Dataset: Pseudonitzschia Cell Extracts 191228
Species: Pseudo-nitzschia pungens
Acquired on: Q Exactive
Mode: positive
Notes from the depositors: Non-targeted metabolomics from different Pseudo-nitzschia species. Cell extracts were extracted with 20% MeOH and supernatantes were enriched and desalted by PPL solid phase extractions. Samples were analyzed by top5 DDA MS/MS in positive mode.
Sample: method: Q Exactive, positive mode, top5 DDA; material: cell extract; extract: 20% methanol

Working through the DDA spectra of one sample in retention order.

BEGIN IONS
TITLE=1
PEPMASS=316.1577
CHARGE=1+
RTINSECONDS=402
81.0705 17 C6H9+
121.1013 7 C9H13+
123.1171 100 C9H15+
141.1274 54 C9H17O+
158.0271 6 C6H8NO2S+
212.0734 5
262.1259 9 C15H20NOS+ loss of 3 H2O
280.1365 25 C15H22NO2S+ loss of 2 H2O
298.1471 47 C15H24NO3S+ loss of H2O
END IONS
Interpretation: Likely formula C15H25NO4S ([M+H]+, ion C15H26NO4S+). (p = 0.87)

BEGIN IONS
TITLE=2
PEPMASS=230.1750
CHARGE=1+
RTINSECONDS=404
107.0860 4 C8H11+
109.1014 6 C8H13+
111.0807 7 C7H11O+
119.0857 7 C9H11+
121.1015 27 C9H13+
135.1168 8 C10H15+ loss of C2H9NO3
137.0961 32 C9H13O+ loss of C3H11NO2
149.1326 22 C11H17+ loss of CH7NO3
153.1275 4 C10H17O+ loss of C2H7NO2
159.1173 4 C12H15+ loss of H9NO3
177.1275 39 C12H17O+ loss of 2 H2O + NH3
195.1380 100 C12H19O2+ loss of H2O + NH3
212.1647 12 C12H22NO2+ loss of H2O
213.1485 12 C12H21O3+ loss of NH3
END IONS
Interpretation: Likely formula C12H20O3 ([M+NH4]+, ion C12H24NO3+). (p = 0.97)

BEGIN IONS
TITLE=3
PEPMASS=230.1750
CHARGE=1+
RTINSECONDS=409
109.1016 6 C8H13+
111.0808 6 C7H11O+
119.0858 6 C9H11+
121.1014 26 C9H13+
135.1168 5 C10H15+ loss of C2H9NO3
137.0962 32 C9H13O+ loss of C3H11NO2
149.1326 20 C11H17+ loss of CH7NO3
177.1275 38 C12H17O+ loss of 2 H2O + NH3
195.1381 100 C12H19O2+ loss of H2O + NH3
213.1485 13 C12H21O3+ loss of NH3
END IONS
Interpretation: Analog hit: 2-((1S)-1-Hydroxypentyl)-4-methoxy-2,3-dihydropyran-6-one | CCCCC(O)C1CC(OC)=CC(=O)O1 | [M+NH4]+ | delta -1.9793 | +CH2 -O. Likely C12H20O3, observed as [M+NH4]+. The link is tentative.

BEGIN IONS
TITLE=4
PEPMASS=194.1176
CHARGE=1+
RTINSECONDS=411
107.0495 4 C7H7O+ loss of C4H9NO
135.0442 47 C8H7O2+ loss of C3H9N
141.9704 5
142.9782 3
170.9730 11
194.1176 100 C11H16NO2+ (precursor)
END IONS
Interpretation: Composition C11H16NO2+; not identified further. (p = 0.99)

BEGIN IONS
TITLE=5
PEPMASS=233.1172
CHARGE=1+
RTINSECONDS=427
83.0499 9 C5H7O+
95.0496 7 C6H7O+
107.0496 16 C7H7O+
111.0446 4 C6H7O2+
121.0286 14 C7H5O2+
123.0443 7 C7H7O2+
131.0854 8 C10H11+
133.0654 5 C9H9O+
135.0806 47 C9H11O+ loss of C5H6O2
149.0598 34 C9H9O2+ loss of C5H8O
151.0755 24 C9H11O2+ loss of C5H6O
159.0805 56 C11H11O+ loss of C3H6O2
161.0966 6 C11H13O+ loss of C3H4O2
163.1117 8 C11H15O+ loss of C3H2O2
175.0755 21 C11H11O2+ loss of C3H6O
177.0917 5 C11H13O2+ loss of C3H4O
187.0760 13 C12H11O2+ loss of C2H6O
187.1118 67 C13H15O+ loss of CH2O2
203.1069 14 C13H15O2+ loss of CH2O
205.1224 100 C13H17O2+ loss of CO
215.1067 30 C14H15O2+ loss of H2O
233.1169 34 C14H17O3+ (precursor)
END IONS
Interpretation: Composition C14H17O3+; not identified further. (p = 1.00).
Possible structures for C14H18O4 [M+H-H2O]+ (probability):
2-(4-ethoxyphenyl)oxane-3-carboxylic acid, CCOc1ccc(C2OCCCC2C(=O)O)cc1 13%
something else 87%

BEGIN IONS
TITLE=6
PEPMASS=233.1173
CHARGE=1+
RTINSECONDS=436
83.0497 15 C5H7O+
95.0497 7 C6H7O+
100.0761 80
107.0494 17 C7H7O+
111.0444 4 C6H7O2+
121.0287 11 C7H5O2+
123.0442 14 C7H7O2+
131.0859 8 C10H11+
133.0648 5 C9H9O+
135.0806 34 C9H11O+ loss of C5H6O2
149.0597 36 C9H9O2+ loss of C5H8O
151.0753 42 C9H11O2+ loss of C5H6O
159.0804 61 C11H11O+ loss of C3H6O2
161.0960 4 C11H13O+ loss of C3H4O2
163.1114 10 C11H15O+ loss of C3H2O2
175.0754 19 C11H11O2+ loss of C3H6O
187.0757 13 C12H11O2+ loss of C2H6O
187.1117 60 C13H15O+ loss of CH2O2
203.1067 15 C13H15O2+ loss of CH2O
205.1224 100 C13H17O2+ loss of CO
215.1066 27 C14H15O2+ loss of H2O
233.1170 24 C14H17O3+ (precursor)
END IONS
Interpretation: Composition C14H17O3+; not identified further. (p = 1.00).
Possible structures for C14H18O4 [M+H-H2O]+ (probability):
2-(4-ethoxyphenyl)oxane-3-carboxylic acid, CCOc1ccc(C2OCCCC2C(=O)O)cc1 13%
something else 87%

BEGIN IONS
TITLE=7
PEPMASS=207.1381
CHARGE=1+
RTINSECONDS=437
79.0548 5 C6H7+
91.0548 7 C7H7+
93.0704 7 C7H9+
105.0702 25 C8H9+
107.0862 12 C8H11+
109.0653 9 C7H9O+ loss of C6H10O
119.0857 30 C9H11+ loss of C4H8O2
121.1015 15 C9H13+ loss of C4H6O2
123.0806 8 C8H11O+ loss of C5H8O
131.0859 14 C10H11+ loss of C3H8O2
133.1014 10 C10H13+ loss of C3H6O2
142.9785 7
143.0858 8 C11H11+ loss of C2H8O2
145.1012 16 C11H13+ loss of C2H6O2
146.1092 6 C11H14+•
147.0804 15 C10H11O+ loss of C3H8O
147.1168 62 C11H15+ loss of C2H4O2
149.1325 23 C11H17+ loss of C2H2O2
151.0750 9 C9H11O2+ loss of C4H8
155.9771 6
156.0933 14 C12H12+•
161.1325 10 C12H17+ loss of CH2O2
163.1121 8 C11H15O+ loss of C2H4O
165.1136 13
171.1166 12 C13H15+ loss of 2 H2O
174.1035 11 C12H14O+•
189.1274 52 C13H17O+ loss of H2O
207.1382 100 C13H19O2+ (precursor)
END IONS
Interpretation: Likely formula C13H18O2 ([M+H]+, ion C13H19O2+). (p = 0.76).
Possible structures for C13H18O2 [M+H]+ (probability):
CC1=CCC2(O1)C(C)=CC(=O)CC2(C)C 5%
4-Oxo-b-ionone, CC(=O)C=CC1=C(C)C(=O)CCC1(C)C 5%
3,5,5-trimethyl-4-[(E)-3-oxobut-1-enyl]cyclohex-2-en-1-one, CC(=O)C=CC1C(C)=CC(=O)CC1(C)C 5%
C=C1C=CCC(C)(C)C1(O)C=CC(C)=O 3%
something else 82%

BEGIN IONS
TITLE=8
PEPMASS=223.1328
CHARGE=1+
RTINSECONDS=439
121.0286 16 C7H5O2+
149.0237 5
149.0597 100 C9H9O2+ loss of C4H10O
205.1223 48 C13H17O2+ loss of H2O
END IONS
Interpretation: Likely formula C13H18O3 ([M+H]+, ion C13H19O3+). Class: Organooxygen compounds. (p = 1.00)

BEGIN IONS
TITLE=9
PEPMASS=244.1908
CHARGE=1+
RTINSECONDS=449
81.0706 6 C6H9+
83.0862 6 C6H11+
95.0860 6 C7H11+
107.0859 7 C8H11+
121.1015 5 C9H13+
163.1482 15 C12H19+ loss of CH7NO3
173.1326 5 C13H17+ loss of H9NO3
180.1747 26 C12H22N+ loss of CH2O2 + H2O
181.1588 5 C12H21O+ loss of CH5NO2
198.1852 4 C12H24NO+ loss of CH2O2
208.1693 6 C13H22NO+ loss of 2 H2O
226.1803 100 C13H24NO2+ loss of H2O
END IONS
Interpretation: Likely formula C13H25NO3 ([M+H]+, ion C13H26NO3+). Class: Fatty Acyls. (p = 0.99).
Possible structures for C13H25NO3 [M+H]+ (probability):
13-amino-13-oxotridecanoic acid, NC(=O)CCCCCCCCCCCC(=O)O (in silico) 21%
something else 79%

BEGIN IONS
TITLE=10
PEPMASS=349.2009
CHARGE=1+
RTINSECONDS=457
79.0550 8 C6H7+
81.0705 41 C6H9+
87.0447 8 C4H7O2+
97.0657 4 C6H9O+
105.0705 7 C8H9+
109.0652 46 C7H9O+
109.1016 100 C8H13+
119.0858 5 C9H11+
123.0810 4 C8H11O+
125.0603 5 C7H9O2+
133.0648 7 C9H9O+
135.0807 19 C9H11O+
147.0808 5 C10H11O+
149.0964 12 C10H13O+
151.0754 7 C9H11O2+
159.0813 4 C11H11O+
161.0597 10 C10H9O2+
165.0920 4 C10H13O2+
177.0911 7 C11H13O2+
179.0703 10 C10H11O3+
331.1911 6 C20H27O4+ loss of H2O
349.2004 23 C20H29O5+ (precursor)
END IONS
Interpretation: Composition C20H29O5+; not identified further. (p = 1.00)

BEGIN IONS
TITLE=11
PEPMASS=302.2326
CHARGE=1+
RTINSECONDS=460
81.0705 20 C6H9+
83.0862 26 C6H11+
93.0704 9 C7H9+
95.0861 52 C7H11+
97.0653 15 C6H9O+
97.1017 20 C7H13+
99.0446 12 C5H7O2+
107.0859 9 C8H11+
109.1016 36 C8H13+
111.0808 10 C7H11O+
119.0859 12 C9H11+
121.1014 8 C9H13+
127.0756 8 C7H11O2+
133.1014 16 C10H13+
135.1173 8 C10H15+
147.1168 10 C11H15+
151.1483 10 C11H19+
175.1483 69 C13H19+
177.1636 9 C13H21+
193.1589 43 C13H21O+
195.1749 8 C13H23O+
210.1854 74 C13H24NO+ loss of C3H8O3
211.1693 18 C13H23O2+ loss of C3H9NO2
212.2012 13 C13H26NO+ loss of C3H6O3
228.1959 100 C13H26NO2+ loss of C3H6O2
230.2113 7 C13H28NO2+ loss of C3H4O2
285.2060 49 C16H29O4+ loss of NH3
302.2324 24 C16H32NO4+ (precursor)
END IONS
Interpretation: Best ion formula, uncertain: C16H32NO4+. (p = 0.82)

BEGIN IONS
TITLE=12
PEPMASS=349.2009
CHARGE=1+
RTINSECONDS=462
81.0705 7 C6H9+
93.0704 5 C7H9+
107.0862 8 C8H11+
109.0651 8 C7H9O+
109.1016 100 C8H13+
123.0810 6 C8H11O+
127.1116 5 C8H15O+
135.0804 6 C9H11O+
147.0804 4 C10H11O+
149.0966 5 C10H13O+
151.0755 11 C9H11O2+
175.0753 5 C11H11O2+
177.0907 12 C11H13O2+
179.1067 5 C11H15O2+
313.1803 4 C20H25O3+ loss of 2 H2O
331.1910 10 C20H27O4+ loss of H2O
349.1982 36 C20H29O5+ (precursor)
END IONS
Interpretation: Composition C20H29O5+; not identified further. (p = 1.00)

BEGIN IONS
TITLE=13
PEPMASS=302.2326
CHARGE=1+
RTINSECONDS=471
81.0705 25 C6H9+
83.0861 28 C6H11+
93.0704 8 C7H9+
95.0860 57 C7H11+
97.0652 13 C6H9O+
97.1017 19 C7H13+
109.1016 42 C8H13+
111.0808 12 C7H11O+
119.0859 15 C9H11+
121.1017 9 C9H13+
123.1171 8 C9H15+
133.1013 19 C10H13+
137.0961 7 C9H13O+
147.1170 14 C11H15+
149.1327 7 C11H17+
151.1478 9 C11H19+
166.0863 70 C9H12NO2+
175.1483 77 C13H19+
177.1639 8 C13H21+
193.1589 48 C13H21O+
195.1738 9 C13H23O+
210.1853 76 C13H24NO+ loss of C3H8O3
211.1690 19 C13H23O2+ loss of C3H9NO2
212.2013 13 C13H26NO+ loss of C3H6O3
228.1957 100 C13H26NO2+ loss of C3H6O2
229.1803 8 C13H25O3+ loss of C3H7NO
230.2113 8 C13H28NO2+ loss of C3H4O2
285.2060 49 C16H29O4+ loss of NH3
END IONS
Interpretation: Composition C16H32NO4+; not identified further. (p = 0.93)

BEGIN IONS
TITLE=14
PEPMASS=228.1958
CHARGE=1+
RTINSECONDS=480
81.0705 40 C6H9+
83.0861 40 C6H11+
85.0654 7 C5H9O+
91.0549 6 C7H7+
93.0704 13 C7H9+
95.0861 100 C7H11+
97.0653 10 C6H9O+
97.1017 30 C7H13+
105.0704 6 C8H9+
107.0860 9 C8H11+
109.1016 68 C8H13+
111.0807 11 C7H11O+
119.0858 20 C9H11+
121.1011 7 C9H13+
123.0808 6 C8H11O+
123.1175 8 C9H15+
133.1013 24 C10H13+ loss of C3H13NO2
135.1167 7 C10H15+ loss of C3H11NO2
137.0961 10
147.1170 17 C11H15+ loss of C2H11NO2
149.1327 10 C11H17+ loss of C2H9NO2
151.1485 13 C11H19+ loss of C2H7NO2
163.9405 11
175.1482 83 C13H19+ loss of 2 H2O + NH3
181.9505 7
193.1589 35 C13H21O+ loss of H2O + NH3
211.1695 14 C13H23O2+ loss of NH3
228.1963 19 C13H26NO2+ (precursor)
END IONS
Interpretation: Composition C13H26NO2+; not identified further. Class: Fatty Acyls. (p = 1.00)

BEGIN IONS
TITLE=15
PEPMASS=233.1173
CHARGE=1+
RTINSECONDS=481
121.0286 19 C7H5O2+
149.0598 100 C9H9O2+ loss of C5H8O
205.1224 81 C13H17O2+ loss of CO
233.1172 32 C14H17O3+ (precursor)
END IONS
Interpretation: Composition C14H17O3+; not identified further. Class: Organooxygen compounds. (p = 1.00)

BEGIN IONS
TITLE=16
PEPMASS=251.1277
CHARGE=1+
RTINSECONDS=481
121.0286 11 C7H5O2+
149.0597 85 C9H9O2+
205.1223 91 C13H17O2+ loss of CH2O2
233.1171 100 C14H17O3+ loss of H2O
END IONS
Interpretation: Likely formula C14H18O4 ([M+H]+, ion C14H19O4+). Class: Organooxygen compounds. (p = 1.00).
Possible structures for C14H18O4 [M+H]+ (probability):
5-(4-ethoxyphenyl)-3-methyl-5-oxopentanoic acid, CCOc1ccc(C(=O)CC(C)CC(=O)O)cc1 22%
6-(4-ethoxyphenyl)-6-oxohexanoic acid, CCOc1ccc(C(=O)CCCCC(=O)O)cc1 17%
something else 61%

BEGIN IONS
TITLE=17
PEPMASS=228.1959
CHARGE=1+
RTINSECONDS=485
79.0549 5 C6H7+
81.0705 40 C6H9+
83.0861 39 C6H11+
85.0654 6 C5H9O+
91.0546 6 C7H7+
93.0704 13 C7H9+
95.0860 100 C7H11+
97.0653 9 C6H9O+
97.1016 31 C7H13+
105.0703 8 C8H9+
107.0859 8 C8H11+
109.1015 67 C8H13+
111.0808 10 C7H11O+
111.1170 5 C8H15+
119.0858 20 C9H11+
121.1014 7 C9H13+
123.0807 6 C8H11O+
123.1170 9 C9H15+
133.1013 24 C10H13+ loss of C3H13NO2
135.1168 8 C10H15+ loss of C3H11NO2
137.0961 10
147.1168 15 C11H15+ loss of C2H11NO2
149.1325 9 C11H17+ loss of C2H9NO2
151.1481 14 C11H19+ loss of C2H7NO2
175.1481 81 C13H19+ loss of 2 H2O + NH3
193.1588 35 C13H21O+ loss of H2O + NH3
211.1692 12 C13H23O2+ loss of NH3
228.1958 18 C13H26NO2+ (precursor)
END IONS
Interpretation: Composition C13H26NO2+; not identified further. Class: Fatty Acyls. (p = 1.00)

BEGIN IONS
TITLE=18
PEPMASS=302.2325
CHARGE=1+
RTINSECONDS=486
81.0706 8 C6H9+
83.0861 13 C6H11+
93.0703 5 C7H9+
95.0861 8 C7H11+
97.1017 34 C7H13+
107.0858 12 C8H11+
109.1016 6 C8H13+
121.1017 8 C9H13+
123.0808 7 C8H11O+
125.0963 59 C8H13O+
133.1013 5 C10H13+
135.0806 6 C9H11O+
143.1067 4 C8H15O2+
153.0909 6 C9H13O2+
165.0913 4 C10H13O2+
166.0865 4 C9H12NO2+
171.1020 17 C9H15O3+
189.1122 100 C9H17O4+
198.1853 9 C12H24NO+
237.9086 5
249.1851 58 C16H25O2+ loss of 2 H2O + NH3
261.0796 10
267.1955 19 C16H27O3+ loss of H2O + NH3
279.0908 14
END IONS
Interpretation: Likely formula C16H28O4 ([M+NH4]+, ion C16H32NO4+). (p = 0.92)

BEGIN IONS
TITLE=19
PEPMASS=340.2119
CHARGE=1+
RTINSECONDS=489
81.0706 19 C6H9+
93.0705 15 C7H9+
95.0860 18 C7H11+
97.0653 7 C6H9O+
97.1017 9 C7H13+
107.0859 15 C8H11+
121.1017 30 C9H13+
137.0601 44 C8H9O2+
138.0914 29 C8H12NO+
139.1118 29 C9H15O+
156.1023 48 C8H14NO2+
160.0760 9 C10H10NO+
162.0917 14 C10H12NO+
173.1173 16 C9H17O3+
180.1019 8 C10H14NO2+
185.1325 7 C14H17+
197.1542 11 C12H21O2+
203.1270 18
239.1639 10 C14H23O3+
249.1485 15 C15H21O3+ loss of C3H9NO2
267.1585 13
287.2001 7
294.2058 14
304.1920 12 C18H26NO3+ loss of 2 H2O
305.2060 12
317.1131 46
322.2013 100 C18H28NO4+ loss of H2O
340.2134 10 C18H30NO5+ (precursor)
END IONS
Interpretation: Composition C18H30NO5+; not identified further. (p = 0.99)

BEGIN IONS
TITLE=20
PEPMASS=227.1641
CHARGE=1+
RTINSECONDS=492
79.0549 7 C6H7+
81.0705 23 C6H9+
83.0861 6 C6H11+
85.0654 6 C5H9O+
91.0548 17 C7H7+
93.0704 14 C7H9+
95.0861 16 C7H11+
97.0652 19 C6H9O+
105.0703 11 C8H9+
107.0859 22 C8H11+
109.0652 9 C7H9O+
111.0808 16 C7H11O+
117.0703 6 C9H9+
121.1015 11 C9H13+
125.0963 23 C8H13O+
131.0857 20 C10H11+ loss of C3H12O3
133.1013 94 C10H13+ loss of C3H10O3
145.1012 11 C11H13+ loss of C2H10O3
147.1169 7 C11H15+ loss of C2H8O3
149.0961 6 C10H13O+ loss of C3H10O2
149.1326 19 C11H17+ loss of C2H6O3
151.1116 8 C10H15O+ loss of C3H8O2
163.0021 7
163.1481 20 C12H19+ loss of CH2O2 + H2O
173.1326 94 C13H17+ loss of 3 H2O
191.1431 40 C13H19O+ loss of 2 H2O
209.1537 100 C13H21O2+ loss of H2O
227.1637 15 C13H23O3+ (precursor)
END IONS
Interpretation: Composition C13H23O3+; not identified further. (p = 1.00)

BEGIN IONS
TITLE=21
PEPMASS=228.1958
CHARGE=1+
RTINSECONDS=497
79.0548 5 C6H7+
81.0704 41 C6H9+
83.0861 37 C6H11+
85.0653 5 C5H9O+
91.0547 5 C7H7+
93.0704 12 C7H9+
95.0860 100 C7H11+
97.0652 9 C6H9O+
97.1016 29 C7H13+
105.0702 8 C8H9+
107.0859 8 C8H11+
109.1015 67 C8H13+
111.0807 12 C7H11O+
111.1171 5 C8H15+
119.0857 20 C9H11+
121.1014 7 C9H13+
123.0806 6 C8H11O+
123.1170 8 C9H15+
133.1012 25 C10H13+ loss of C3H13NO2
135.1168 7 C10H15+ loss of C3H11NO2
137.0961 9
147.1168 15 C11H15+ loss of C2H11NO2
149.1325 8 C11H17+ loss of C2H9NO2
151.1481 14 C11H19+ loss of C2H7NO2
175.1481 83 C13H19+ loss of 2 H2O + NH3
193.1587 36 C13H21O+ loss of H2O + NH3
211.1692 11 C13H23O2+ loss of NH3
228.1957 18 C13H26NO2+ (precursor)
END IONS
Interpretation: Composition C13H26NO2+; not identified further. Class: Fatty Acyls. (p = 1.00)

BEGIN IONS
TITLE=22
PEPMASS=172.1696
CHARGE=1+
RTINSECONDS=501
116.1073 17 C6H14NO+ loss of C4H8
130.1591 17 C8H20N+ loss of C2H2O
148.9770 2
172.1695 100 C10H22NO+ (precursor)
END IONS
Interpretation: Likely formula C10H21NO ([M+H]+, ion C10H22NO+). Class: Carboxylic acids and derivatives. (p = 0.98).
Possible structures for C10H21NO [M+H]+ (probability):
N,N-Dibutylacetamide, CCCCN(CCCC)C(C)=O 17%
something else 83%
